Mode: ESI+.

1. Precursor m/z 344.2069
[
	{99.0441, 87} <C5H7O2+>
	{109.0649, 51} <C7H9O+>
	{151.0754, 45} <C9H11O2+ (C8H19NO4 lost)>
	{165.0911, 40} <C10H13O2+ (C7H17NO4 lost)>
	{181.0860, 39} <C10H13O3+ (C7H17NO3 lost)>
	{183.1017, 42} <C10H15O3+ (C7H15NO3 lost)>
	{273.1490, 54} <C17H21O3+ (H9NO3 lost)>
	{291.1596, 100} <C17H23O4+ (2 H2O + NH3 lost)>
	{309.1336, 49}
	{309.1700, 92} <C17H25O5+ (H2O + NH3 lost)>
]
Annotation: Likely formula C17H26O6 ([M+NH4]+, ion C17H30NO6+). Observed at 5.2 min.

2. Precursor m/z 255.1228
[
	{99.0441, 46} <C5H7O2+ (C8H12O3 lost)>
	{101.0597, 51} <C5H9O2+ (C8H10O3 lost)>
	{109.0648, 48} <C7H9O+ (C6H10O4 lost)>
	{149.0962, 37}
	{177.0911, 76} <C11H13O2+ (C2H6O3 lost)>
	{191.1067, 65} <C12H15O2+ (CH2O2 + H2O lost)>
	{195.1016, 89} <C11H15O3+ (C2H4O2 lost)>
	{219.1022, 49} <C13H15O3+ (2 H2O lost)>
	{219.1376, 40}
	{237.1124, 100} <C13H17O4+ (H2O lost)>
]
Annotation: Ion formula C13H19O5+; adduct and structure open. Observed at 5.2 min.

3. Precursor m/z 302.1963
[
	{99.0440, 15} <C5H7O2+>
	{123.0803, 14}
	{167.1067, 23} <C10H15O2+ (C5H13NO3 lost)>
	{189.1273, 14} <C13H17O+ (C2H11NO4 lost)>
	{191.1066, 15} <C12H15O2+ (C3H13NO3 lost)>
	{207.1380, 11} <C13H19O2+ (C2H9NO3 lost)>
	{209.1172, 60} <C12H17O3+ (C3H11NO2 lost)>
	{231.1379, 21} <C15H19O2+ (H9NO3 lost)>
	{249.1485, 60} <C15H21O3+ (2 H2O + NH3 lost)>
	{267.1589, 100} <C15H23O4+ (H2O + NH3 lost)>
]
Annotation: Ion formula C15H28NO5+; adduct and structure open. Observed at 5.2 min.

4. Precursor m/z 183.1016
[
	{93.0700, 37} <C7H9+ (C3H6O3 lost)>
	{95.0856, 60} <C7H11+ (C3H4O3 lost)>
	{97.0649, 58} <C6H9O+ (C4H6O2 lost)>
	{99.0441, 61} <C5H7O2+ (C5H8O lost)>
	{119.0856, 31} <C9H11+ (CH2O2 + H2O lost)>
	{123.0805, 100}
	{125.0598, 79} <C7H9O2+ (C3H6O lost)>
	{137.0962, 63} <C9H13O+ (CH2O2 lost)>
	{165.0911, 84} <C10H13O2+ (H2O lost)>
	{183.1017, 47} <C10H15O3+ (precursor)>
]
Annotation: Ion formula C10H15O3+; adduct and structure open. Observed at 5.1 min.

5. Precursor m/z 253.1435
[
	{99.0441, 61} <C5H7O2+ (C9H14O2 lost)>
	{109.0649, 87} <C7H9O+ (C7H12O3 lost)>
	{109.1012, 66} <C8H13+ (C6H8O4 lost)>
	{135.0805, 54}
	{153.0910, 58} <C9H13O2+ (C5H8O2 lost)>
	{171.1017, 67} <C9H15O3+ (C5H6O lost)>
	{175.1118, 66} <C12H15O+ (C2H6O3 lost)>
	{177.0910, 56} <C11H13O2+ (C3H8O2 lost)>
	{217.1225, 63} <C14H17O2+ (2 H2O lost)>
	{235.1329, 100} <C14H19O3+ (H2O lost)>
]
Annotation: Ion formula C14H21O4+; adduct and structure open. Observed at 5.2 min.

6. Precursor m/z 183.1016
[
	{95.0855, 37} <C7H11+ (C3H4O3 lost)>
	{97.0648, 23} <C6H9O+ (C4H6O2 lost)>
	{99.0441, 39} <C5H7O2+ (C5H8O lost)>
	{119.0856, 23} <C9H11+ (CH2O2 + H2O lost)>
	{123.0804, 100}
	{125.0597, 39} <C7H9O2+ (C3H6O lost)>
	{137.0961, 34} <C9H13O+ (CH2O2 lost)>
	{151.0754, 25} <C9H11O2+ (CH4O lost)>
	{165.0911, 53} <C10H13O2+ (H2O lost)>
	{183.1017, 27} <C10H15O3+ (precursor)>
]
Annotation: Ion formula C10H15O3+; adduct and structure open. Observed at 5.2 min.

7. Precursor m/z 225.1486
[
	{97.0648, 91} <C6H9O+ (C7H12O2 lost)>
	{99.0441, 41} <C5H7O2+ (C8H14O lost)>
	{137.0961, 23} <C9H13O+ (C4H8O2 lost)>
	{149.0962, 29}
	{167.1067, 37} <C10H15O2+ (C3H6O lost)>
	{179.1067, 20} <C11H15O2+ (C2H6O lost)>
	{189.1274, 23} <C13H17O+ (2 H2O lost)>
	{207.1028, 20}
	{207.1380, 100} <C13H19O2+ (H2O lost)>
	{225.1483, 20} <C13H21O3+ (precursor)>
]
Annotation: Likely formula C13H20O3 ([M+H]+, ion C13H21O3+). Observed at 5.2 min.

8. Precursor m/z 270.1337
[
	{123.0440, 37} <C7H7O2+ (C6H13NO3 lost)>
	{125.0597, 9} <C7H9O2+ (C6H11NO3 lost)>
	{189.0910, 21} <C12H13O2+ (CH7NO3 lost)>
	{193.0859, 35} <C11H13O3+ (C2H7NO2 lost)>
	{207.1016, 22} <C12H15O3+ (CH5NO2 lost)>
	{217.0861, 21} <C13H13O3+ (2 H2O + NH3 lost)>
	{235.0966, 100} <C13H15O4+ (H2O + NH3 lost)>
	{235.1302, 6}
	{253.1071, 76} <C13H17O5+ (NH3 lost)>
	{270.1335, 8} <C13H20NO5+ (precursor)>
]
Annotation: Likely formula C13H16O5 ([M+NH4]+, ion C13H20NO5+). Observed at 5.2 min.

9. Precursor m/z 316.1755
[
	{99.0440, 53} <C5H7O2+>
	{119.0855, 7} <C9H11+ (C6H15NO6 lost)>
	{123.0804, 11}
	{137.0960, 5} <C9H13O+ (C6H13NO5 lost)>
	{147.0804, 5} <C10H11O+ (C5H15NO5 lost)>
	{155.1066, 5} <C9H15O2+ (C6H11NO4 lost)>
	{165.0910, 25} <C10H13O2+ (C5H13NO4 lost)>
	{183.1015, 100} <C10H15O3+ (C5H11NO3 lost)>
	{263.1279, 7} <C15H19O4+ (2 H2O + NH3 lost)>
	{281.1387, 10} <C15H21O5+ (H2O + NH3 lost)>
]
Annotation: Ion formula C15H26NO6+; adduct and structure open. Observed at 5.2 min.

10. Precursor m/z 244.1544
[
	{81.0701, 12} <C6H9+ (C6H13NO4 lost)>
	{141.0910, 18} <C8H13O2+ (C4H9NO2 lost)>
	{149.0963, 12}
	{151.0755, 13} <C9H11O2+ (C3H11NO2 lost)>
	{167.1068, 9} <C10H15O2+ (C2H7NO2 lost)>
	{169.0860, 100} <C9H13O3+ (C3H9NO lost)>
	{183.1016, 16} <C10H15O3+ (C2H7NO lost)>
	{191.1067, 15} <C12H15O2+ (2 H2O + NH3 lost)>
	{209.1173, 17} <C12H17O3+ (H2O + NH3 lost)>
	{227.1279, 15} <C12H19O4+ (NH3 lost)>
]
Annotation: Ion formula C12H22NO4+; adduct and structure open. Observed at 5.1 min.

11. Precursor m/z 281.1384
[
	{99.0441, 100} <C5H7O2+ (C10H14O3 lost)>
	{109.0648, 25} <C7H9O+ (C8H12O4 lost)>
	{161.0962, 18} <C11H13O+ (C4H8O4 lost)>
	{163.0754, 17} <C10H11O2+ (C5H10O3 lost)>
	{165.0911, 24} <C10H13O2+ (C5H8O3 lost)>
	{203.1067, 29} <C13H15O2+ (C2H6O3 lost)>
	{221.1173, 20} <C13H17O3+ (C2H4O2 lost)>
	{245.1177, 30} <C15H17O3+ (2 H2O lost)>
	{263.1284, 44} <C15H19O4+ (H2O lost)>
	{281.1386, 26} <C15H21O5+ (precursor)>
]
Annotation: Ion formula C15H21O5+; adduct and structure open. Observed at 5.1 min.

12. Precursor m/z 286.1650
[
	{99.0441, 17} <C5H7O2+ (C9H17NO3 lost)>
	{109.0648, 30} <C7H9O+ (C7H15NO4 lost)>
	{151.0754, 29} <C9H11O2+ (C5H13NO3 lost)>
	{169.0860, 81} <C9H13O3+ (C5H11NO2 lost)>
	{173.0961, 17} <C12H13O+ (C2H11NO4 lost)>
	{175.0754, 17} <C11H11O2+ (C3H13NO3 lost)>
	{191.1066, 24} <C12H15O2+ (C2H9NO3 lost)>
	{233.1174, 46} <C14H17O3+ (2 H2O + NH3 lost)>
	{251.1279, 100} <C14H19O4+ (H2O + NH3 lost)>
	{269.1384, 30} <C14H21O5+ (NH3 lost)>
]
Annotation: Likely formula C14H20O5 ([M+NH4]+, ion C14H24NO5+). Observed at 5.2 min.

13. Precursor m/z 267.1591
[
	{99.0440, 83} <C5H7O2+ (C10H16O2 lost)>
	{109.0648, 58} <C7H9O+ (C8H14O3 lost)>
	{123.0804, 56}
	{149.0961, 79}
	{167.1067, 63} <C10H15O2+ (C5H8O2 lost)>
	{189.1273, 60} <C13H17O+ (C2H6O3 lost)>
	{191.1066, 65} <C12H15O2+ (C3H8O2 lost)>
	{209.1172, 89} <C12H17O3+ (C3H6O lost)>
	{231.1379, 72} <C15H19O2+ (2 H2O lost)>
	{249.1485, 100} <C15H21O3+ (H2O lost)>
]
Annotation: Ion formula C15H23O4+; adduct and structure open. Observed at 5.2 min.

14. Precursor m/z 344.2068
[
	{99.0441, 67} <C5H7O2+>
	{109.0648, 55} <C7H9O+>
	{135.0804, 29}
	{151.0754, 55} <C9H11O2+ (C8H19NO4 lost)>
	{181.0860, 30} <C10H13O3+ (C7H17NO3 lost)>
	{183.1016, 29} <C10H15O3+ (C7H15NO3 lost)>
	{273.1491, 49} <C17H21O3+ (H9NO3 lost)>
	{291.1596, 100} <C17H23O4+ (2 H2O + NH3 lost)>
	{309.1338, 35}
	{309.1702, 74} <C17H25O5+ (H2O + NH3 lost)>
]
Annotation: Likely formula C17H26O6 ([M+NH4]+, ion C17H30NO6+). Observed at 5.1 min.

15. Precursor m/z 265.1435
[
	{99.0441, 86} <C5H7O2+ (C10H14O2 lost)>
	{109.0649, 52} <C7H9O+ (C8H12O3 lost)>
	{147.0805, 46} <C10H11O+ (C5H10O3 lost)>
	{187.1118, 58} <C13H15O+ (C2H6O3 lost)>
	{189.0910, 61} <C12H13O2+ (C3H8O2 lost)>
	{205.1224, 65} <C13H17O2+ (C2H4O2 lost)>
	{207.1017, 52} <C12H15O3+ (C3H6O lost)>
	{229.1225, 53} <C15H17O2+ (2 H2O lost)>
	{247.1330, 94} <C15H19O3+ (H2O lost)>
	{265.1433, 100} <C15H21O4+ (precursor)>
]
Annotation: Ion formula C15H21O4+; adduct and structure open. Observed at 5.2 min.

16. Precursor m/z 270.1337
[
	{123.0440, 33} <C7H7O2+ (C6H13NO3 lost)>
	{125.0597, 8} <C7H9O2+ (C6H11NO3 lost)>
	{189.0910, 19} <C12H13O2+ (CH7NO3 lost)>
	{193.0860, 36} <C11H13O3+ (C2H7NO2 lost)>
	{207.1017, 23} <C12H15O3+ (CH5NO2 lost)>
	{217.0862, 15} <C13H13O3+ (2 H2O + NH3 lost)>
	{235.0966, 100} <C13H15O4+ (H2O + NH3 lost)>
	{235.1305, 8}
	{253.1071, 76} <C13H17O5+ (NH3 lost)>
	{270.1335, 8} <C13H20NO5+ (precursor)>
]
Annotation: Likely formula C13H16O5 ([M+NH4]+, ion C13H20NO5+). Observed at 5.2 min.

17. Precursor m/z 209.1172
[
	{99.0441, 23} <C5H7O2+ (C7H10O lost)>
	{107.0856, 37} <C8H11+ (C4H6O3 lost)>
	{109.0649, 45} <C7H9O+ (C5H8O2 lost)>
	{121.1012, 26}
	{131.0856, 34} <C10H11+ (C2H6O3 lost)>
	{135.0805, 24}
	{149.0962, 100}
	{151.0754, 42} <C9H11O2+ (C3H6O lost)>
	{191.1067, 47} <C12H15O2+ (H2O lost)>
	{209.1173, 66} <C12H17O3+ (precursor)>
]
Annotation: Ion formula C12H17O3+; adduct and structure open. Observed at 5.2 min.

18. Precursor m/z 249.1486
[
	{99.0441, 41} <C5H7O2+ (C10H14O lost)>
	{107.0855, 33} <C8H11+ (C7H10O3 lost)>
	{109.0649, 56} <C7H9O+ (C8H12O2 lost)>
	{149.0962, 100}
	{173.0961, 43} <C12H13O+ (C3H8O2 lost)>
	{189.1274, 63} <C13H17O+ (C2H4O2 lost)>
	{191.1066, 45} <C12H15O2+ (C3H6O lost)>
	{213.1275, 34} <C15H17O+ (2 H2O lost)>
	{231.1379, 74} <C15H19O2+ (H2O lost)>
	{249.1488, 69} <C15H21O3+ (precursor)>
]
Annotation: Ion formula C15H21O3+; adduct and structure open. Observed at 5.2 min.

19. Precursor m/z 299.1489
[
	{93.0699, 16} <C7H9+>
	{95.0855, 16} <C7H11+>
	{99.0441, 100} <C5H7O2+>
	{109.0649, 17} <C7H9O+ (C8H14O5 lost)>
	{119.0856, 23} <C9H11+ (C6H12O6 lost)>
	{123.0804, 31}
	{137.0961, 13} <C9H13O+ (C6H10O5 lost)>
	{147.0805, 15} <C10H11O+ (C5H12O5 lost)>
	{165.0910, 39} <C10H13O2+ (C5H10O4 lost)>
	{183.1016, 84} <C10H15O3+ (C5H8O3 lost)>
]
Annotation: Likely formula C15H22O6 ([M+H]+, ion C15H23O6+). Observed at 5.2 min.

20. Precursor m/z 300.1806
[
	{99.0441, 100} <C5H7O2+>
	{149.0962, 25}
	{165.0911, 40} <C10H13O2+ (C5H13NO3 lost)>
	{167.1067, 54} <C10H15O2+ (C5H11NO3 lost)>
	{183.1017, 89} <C10H15O3+ (C5H11NO2 lost)>
	{205.1224, 26} <C13H17O2+ (C2H9NO3 lost)>
	{207.1016, 57} <C12H15O3+ (C3H11NO2 lost)>
	{247.1330, 59} <C15H19O3+ (2 H2O + NH3 lost)>
	{265.1434, 83} <C15H21O4+ (H2O + NH3 lost)>
	{283.1541, 24} <C15H23O5+ (NH3 lost)>
]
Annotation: Likely formula C15H22O5 ([M+NH4]+, ion C15H26NO5+). Observed at 5.2 min.

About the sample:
Source given for the study: environmental samples
MS platform: Q Exactive
Study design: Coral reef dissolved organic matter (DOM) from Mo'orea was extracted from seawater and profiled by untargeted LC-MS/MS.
Setting: coral reef, Mo'orea
Material: seawater DOM (PPL extract)
Method: Q Exactive LC-MS/MS, PPL extract
Dataset: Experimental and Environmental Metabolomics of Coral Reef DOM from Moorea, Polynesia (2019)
